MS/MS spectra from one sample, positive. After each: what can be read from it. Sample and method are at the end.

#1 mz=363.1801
67.0549  54% [C5H7+], 74.0970  62%, 79.0546  33% [C6H7+], 81.0704  100% [C6H9+], 93.0705  50% [C7H9+], 95.0858  73% [C7H11+],
105.0700  40% [C8H9+], 107.0857  58% [C8H11+], 147.0804  51% [C10H11O+], 205.0858  37% [C12H13O3+]
Annotation: Ion formula C20H27O6+; adduct and structure open. Eluted at 431 s.

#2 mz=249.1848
83.0862  17% [C6H11+], 95.0857  19% [C7H11+], 98.9845  52%, 109.1016  15% [C8H13+], 111.0443  100% [C6H7O2+], 191.1790  16% [C14H23+ (C2H2O2 lost)],
213.1642  22% [C16H21+ (2 H2O lost)], 231.1741  76% [C16H23O+ (H2O lost)], 232.1772  17%, 249.1855  46% [precursor]
Annotation: Likely formula C16H24O2 ([M+H]+, ion C16H25O2+). Eluted at 432 s.

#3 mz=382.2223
74.0970  100%, 81.0706  19% [C6H9+], 93.0705  12% [C7H9+], 105.0704  16% [C8H9+], 107.0862  15% [C8H11+], 119.0859  19% [C9H11+],
147.1166  40% [C11H15+], 159.1175  15% [C12H15+], 175.1115  28% [C12H15O+], 223.1491  14% [C17H19+]
Annotation: Ion formula C20H32NO6+; adduct and structure open. Eluted at 432 s.

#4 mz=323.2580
69.0704  14% [C5H9+], 74.0970  15%, 95.0859  14% [C7H11+], 98.9845  36%, 125.0599  15% [C7H9O2+], 135.1164  13%,
163.1481  13% [C12H19+], 191.1792  100% [C14H23+], 192.1825  18%, 218.7616  12%
Annotation: Likely formula C20H34O3 ([M+H]+, ion C20H35O3+). Eluted at 433 s.

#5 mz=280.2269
60.0451  100% [C2H6NO+], 81.0703  12% [C6H9+], 95.0860  16% [C7H11+], 97.0653  15% [C6H9O+], 109.1018  10% [C8H13+], 121.1012  8%,
147.1164  10% [C11H15+], 203.1793  21% [C15H23+ (C2H7NO2 lost)], 221.1898  22% [C15H25O+ (C2H5NO lost)], 280.2269  39% [precursor]
Annotation: Ion formula C17H30NO2+; adduct and structure open. Eluted at 436 s.

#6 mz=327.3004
57.0706  12% [C4H9+], 74.0970  100% [C4H12N+], 75.1004  6%, 81.0705  5% [C6H9+], 95.0857  6% [C7H11+], 98.9845  31%,
187.1113  7%, 213.1272  8%, 283.1690  5%, 301.1790  15%
Annotation: Ion formula C19H39N2O2+; adduct and structure open. Eluted at 437 s.

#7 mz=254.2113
67.0548  54% [C5H7+], 69.0704  29% [C5H9+], 81.0704  66% [C6H9+], 93.0702  20% [C7H9+], 95.0859  100% [C7H11+], 107.0854  21% [C8H11+],
109.1013  59% [C8H13+], 121.1013  33%, 135.1165  22%, 173.1321  19% [C13H17+ (C2H11NO2 lost)]
Annotation: Ion formula C15H28NO2+; adduct and structure open. Eluted at 437 s.

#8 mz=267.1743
95.0857  12% [C7H11+], 183.0807  33% [C13H11O+ (C6H12 lost)], 183.1167  16% [C14H15+ (C5H8O lost)], 197.0961  18% [C14H13O+ (C5H10 lost)], 197.1322  13% [C15H17+ (C4H6O lost)], 207.1173  27% [C16H15+ (C3H8O lost)],
211.1118  35% [C15H15O+ (C4H8 lost)], 225.1271  100% [C16H17O+ (C3H6 lost)], 226.1310  20%, 267.1751  39% [precursor]
Annotation: Ion formula C19H23O+; adduct and structure open. Eluted at 441 s.

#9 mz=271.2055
143.0855  40% [C11H11+], 155.0855  41% [C12H11+], 157.1013  31% [C12H13+], 173.1323  54% [C13H17+ (C6H10O lost)], 185.1325  100% [C14H17+ (C5H10O lost)], 189.1270  29% [C13H17O+ (C6H10 lost)],
197.1324  83% [C15H17+ (C4H10O lost)], 199.1480  67% [C15H19+ (C4H8O lost)], 253.1949  29% [C19H25+ (H2O lost)], 271.2058  55% [precursor]
Annotation: Formula only (level 4): ion C19H27O+; adduct uncertain. Eluted at 442 s.

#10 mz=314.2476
95.0859  51% [C7H11+], 107.0859  37% [C8H11+], 119.0857  38% [C9H11+], 159.1168  37% [C12H15+], 173.1326  50% [C13H17+], 187.1114  37% [C13H15O+],
253.1946  42% [C19H25+ (C2H7NO lost)], 255.2095  42%, 271.2052  100% [C19H27O+ (C2H5N lost)], 314.2478  93% [precursor]
Annotation: Ion formula C21H32NO+; adduct and structure open. Eluted at 443 s.

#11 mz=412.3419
57.0704  10% [C4H9+], 60.0450  4%, 74.0970  100% [C4H12N+], 75.1001  4%, 80.9486  14%, 81.0702  4% [C6H9+],
93.0701  4% [C7H9+], 182.1582  3%, 306.2791  5% [C20H36NO+], 379.1858  4%
Annotation: Ion formula C24H46NO4+; adduct and structure open. Eluted at 444 s.

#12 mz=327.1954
74.0970  12%, 159.0803  100% [C11H11O+], 160.0838  13%, 161.0962  14% [C11H13O+], 185.0961  33% [C13H13O+], 241.1222  20% [C16H17O2+ (C5H10O lost)],
252.1508  15% [C18H20O+•], 267.1745  18% [C19H23O+ (C2H4O2 lost)], 271.2060  27% [C19H27O+ (C2O2 lost)], 327.1952  42% [precursor]
Annotation: Ion formula C21H27O3+; adduct and structure open. Eluted at 445 s.

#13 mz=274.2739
57.0705  9% [C4H9+], 70.0656  9%, 73.0289  6% [C3H5O2+], 88.0761  16%, 95.0857  6% [C7H11+], 106.0865  10%,
107.0855  7% [C8H11+], 135.1165  6%, 256.2632  8% [C16H34NO+ (H2O lost)], 274.2739  100% [precursor]
Annotation: Ion formula C16H36NO2+; adduct and structure open. Eluted at 446 s.

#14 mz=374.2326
74.0970  100% [C4H12N+], 95.0854  13% [C7H11+], 107.0857  25% [C8H11+], 109.1009  17% [C8H13+], 133.1011  24%, 149.0961  82% [C10H13O+],
161.0963  21% [C11H13O+], 217.8332  17%, 269.1898  74% [C19H25O+], 270.1917  15%
Annotation: Ion formula C22H32NO4+; adduct and structure open. Eluted at 447 s.

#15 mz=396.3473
57.0705  9% [C4H9+], 74.0971  100% [C4H12N+], 75.1002  7%, 147.1161  6% [C11H15+], 173.1324  9% [C13H17+], 174.1352  6%,
176.0906  4%, 187.1117  7% [C13H15O+], 187.1474  3%, 333.2231  5%
Annotation: Ion formula C24H46NO3+; adduct and structure open. Eluted at 448 s.

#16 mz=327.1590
211.1121  11% [C15H15O+], 238.0987  19% [C16H14O2+•], 239.1063  44% [C16H15O2+ (C4H8O2 lost)], 240.1105  11%, 281.1534  79% [C19H21O2+ (CH2O2 lost)], 282.1569  18%,
283.1688  19% [C19H23O2+ (CO2 lost)], 299.1638  100% [C19H23O3+ (CO lost)], 300.1676  23%, 327.1581  22% [precursor]
Annotation: Ion formula C20H23O4+; adduct and structure open. Eluted at 451 s.
Chance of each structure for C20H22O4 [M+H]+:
0.23 triptonolide, CC(C)c1ccc2c(c1O)C(=O)CC1C3=C(CCC21C)C(=O)OC3
0.11 CC(C)C1=CC2=CC3OC(=O)C4(C)CCC=C(C2=C(O)C1=O)C34C
0.09 CC(C)c1cc2c(cc1O)C1(C)CCCC3(C)C(=O)OC(=C31)C2=O
0.05 Triptoquinonide, CC(C)C1=CC(=O)C2=C(CCC3C4=C(CCC23C)C(=O)OC4)C1=O
0.52 something else

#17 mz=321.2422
74.0970  6%, 81.0704  5% [C6H9+], 95.0859  19% [C7H11+], 107.0858  6% [C8H11+], 109.1016  10% [C8H13+], 121.1015  12%,
135.1170  14%, 149.1326  6% [C11H17+], 191.1793  100% [C14H23+], 192.1827  15%
Annotation: Ion formula C20H33O3+; adduct and structure open. Eluted at 452 s.

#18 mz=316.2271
60.0451  13%, 95.0859  6% [C7H11+], 99.0808  57% [C6H11O+], 119.0856  6% [C9H11+], 145.1012  100% [C11H13+], 146.1045  12%,
157.1013  20% [C12H13+], 159.1174  7% [C12H15+], 173.1325  8% [C13H17+], 199.1479  6% [C15H19+]
Annotation: Ion formula C20H30NO2+; adduct and structure open. Eluted at 453 s.
Chance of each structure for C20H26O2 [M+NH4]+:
0.16 CC(=O)OC1CCC2c3ccc4c(c3CCC12C)CCCC4
0.03 CC(C=Cc1c(C)ccc(C)c1C)=CCCC(C)=CC(=O)O
0.81 something else

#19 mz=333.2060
81.0706  21% [C6H9+], 95.0861  24% [C7H11+], 121.1014  17%, 173.1317  16% [C13H17+], 213.1282  19% [C15H17O+], 259.2056  54% [C18H27O+ (C2H2O3 lost)],
269.1887  30%, 287.2003  100% [C19H27O2+ (CH2O2 lost)], 288.2038  22%, 333.2030  21% [precursor]
Annotation: Likely formula C20H28O4 ([M+H]+, ion C20H29O4+). Eluted at 453 s.
Chance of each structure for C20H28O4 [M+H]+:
0.22 Gibberellin A12, C=C1CC23CC1CCC2C1(C)CCCC(C)(C(=O)O)C1C3C(=O)O
0.78 something else

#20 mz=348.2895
60.0451  10% [C2H6NO+], 74.0970  30% [C4H12N+], 95.0858  15% [C7H11+], 107.0855  8% [C8H11+], 109.1016  13% [C8H13+], 121.1013  9%,
135.1168  9%, 191.1793  100% [C14H23+], 192.1827  18%, 289.2520  23% [C20H33O+ (C2H5NO lost)]
Annotation: Ion formula C22H38NO2+; adduct and structure open. Eluted at 456 s.

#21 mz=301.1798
95.0860  24% [C7H11+], 109.1015  89% [C8H13+], 131.0856  100% [C10H11+], 132.0889  12%, 133.0649  15% [C9H9O+], 143.0856  21% [C11H11+],
147.0801  14% [C10H11O+], 255.1743  70% [C18H23O+ (CH2O2 lost)], 256.1779  18%, 301.1797  85% [precursor]
Annotation: Ion formula C19H25O3+; adduct and structure open. Class: Prenol lipids. Eluted at 456 s.

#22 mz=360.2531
74.0970  26% [C4H12N+], 109.1015  39% [C8H13+], 123.1170  34% [C9H15+], 131.0857  11% [C10H11+], 133.1013  85%, 147.1170  18% [C11H15+],
173.1325  46% [C13H17+], 255.2112  23% [C19H27+], 301.2160  100% [C20H29O2+ (C2H5NO lost)], 302.2194  23%
Annotation: Likely formula C22H33NO3 ([M+H]+, ion C22H34NO3+). Class: Prenol lipids. Eluted at 459 s.

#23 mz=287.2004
81.0705  22% [C6H9+], 90.9771  31%, 93.0705  19% [C7H9+], 95.0859  24% [C7H11+], 107.0860  21% [C8H11+], 109.1017  24% [C8H13+],
133.1014  24%, 161.0960  100% [C11H13O+], 269.1899  61% [C19H25O+ (H2O lost)], 287.1993  41% [precursor]
Annotation: Ion formula C19H27O2+; adduct and structure open. Eluted at 460 s.

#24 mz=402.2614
57.0705  12% [C4H9+], 74.0970  100% [C4H12N+], 119.0855  12% [C9H11+], 219.1223  11%, 253.1944  19% [C19H25+], 330.2422  15% [C21H32NO2+ (CH5NaO2 lost)],
343.2243  58% [C20H32NaO3+ (C2H5NO lost)], 344.2282  15%, 372.2515  17% [C21H35NNaO3+ (CH2O lost)], 402.2619  83% [precursor]
Annotation: Ion formula C22H37NNaO4+; adduct and structure open. Another ion of the same compound would help confirm this. Eluted at 462 s.

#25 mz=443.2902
57.0705  9% [C4H9+], 60.0448  3%, 74.0970  100% [C4H12N+], 75.1002  5%, 83.0858  3%, 107.0857  3%,
241.0856  11% [C15H13O3+], 311.1641  12% [C20H23O3+], 312.1667  2%, 443.2878  9% [precursor]
Annotation: Best ion formula, uncertain: C26H39N2O4+. Eluted at 462 s.

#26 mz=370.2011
55.0548  10% [C4H7+], 60.0450  38% [C2H6NO+], 74.0970  34% [C4H12N+], 83.0862  14% [C6H11+], 211.1113  6% [C15H15O+], 241.0858  100% [C15H13O3+],
242.0898  21%, 267.1740  11% [C19H23O+], 311.1637  38% [C20H23O3+ (C2H5NO lost)], 312.1660  11%
Annotation: Ion formula C22H28NO4+; adduct and structure open. Eluted at 462 s.

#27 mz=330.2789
60.0451  41% [C2H6NO+], 81.0705  42% [C6H9+], 95.0859  33% [C7H11+], 107.0859  36% [C8H11+], 109.1016  52% [C8H13+], 119.0857  67% [C9H11+],
147.1169  33% [C11H15+], 253.1950  82% [C19H25+ (C3H11NO lost)], 271.2412  65%, 330.2795  100% [precursor]
Annotation: Ion formula C22H36NO+; adduct and structure open. Class: Prenol lipids. Eluted at 462 s.

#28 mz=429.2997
74.0970  33%, 79.0547  11% [C6H7+], 93.0704  32% [C7H9+], 107.0859  24% [C8H11+], 133.1015  10%, 135.1168  100%,
136.1201  13%, 393.2766  8%, 411.2892  44% [C27H39O3+ (H2O lost)], 412.2922  15%
Annotation: Ion formula C27H41O4+; adduct and structure open. Eluted at 463 s.

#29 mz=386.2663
57.0705  1% [C4H9+], 74.0970  9% [C4H12N+], 89.0601  1%, 109.1015  1% [C8H13+], 121.1014  1%, 145.1006  1% [C11H13+],
303.3277  1%, 368.2560  12% [C22H35NNaO2+ (H2O lost)], 369.2590  2%, 386.2661  100% [precursor]
Annotation: Ion formula C22H37NNaO3+; adduct and structure open. Another ion of the same compound would help confirm this. Eluted at 466 s.

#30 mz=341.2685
74.0971  9%, 95.0859  14% [C7H11+], 107.0855  6% [C8H11+], 109.1017  9% [C8H13+], 121.1017  8%, 135.1167  9%,
149.1325  6% [C11H17+], 191.1793  100% [C14H23+], 192.1827  19%, 219.1255  6%
Annotation: Likely formula C20H36O4 ([M+H]+, ion C20H37O4+). Eluted at 467 s.

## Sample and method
Source given for the study: environmental samples
Instrument: Q Exactive HF
Preparation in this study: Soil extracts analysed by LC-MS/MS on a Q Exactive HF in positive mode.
Setting: forest
Method: positive mode LC-MS/MS, Q Exactive HF
Material: forest soil
Title: Tuebingen Forest Soil Meta-Metabolome
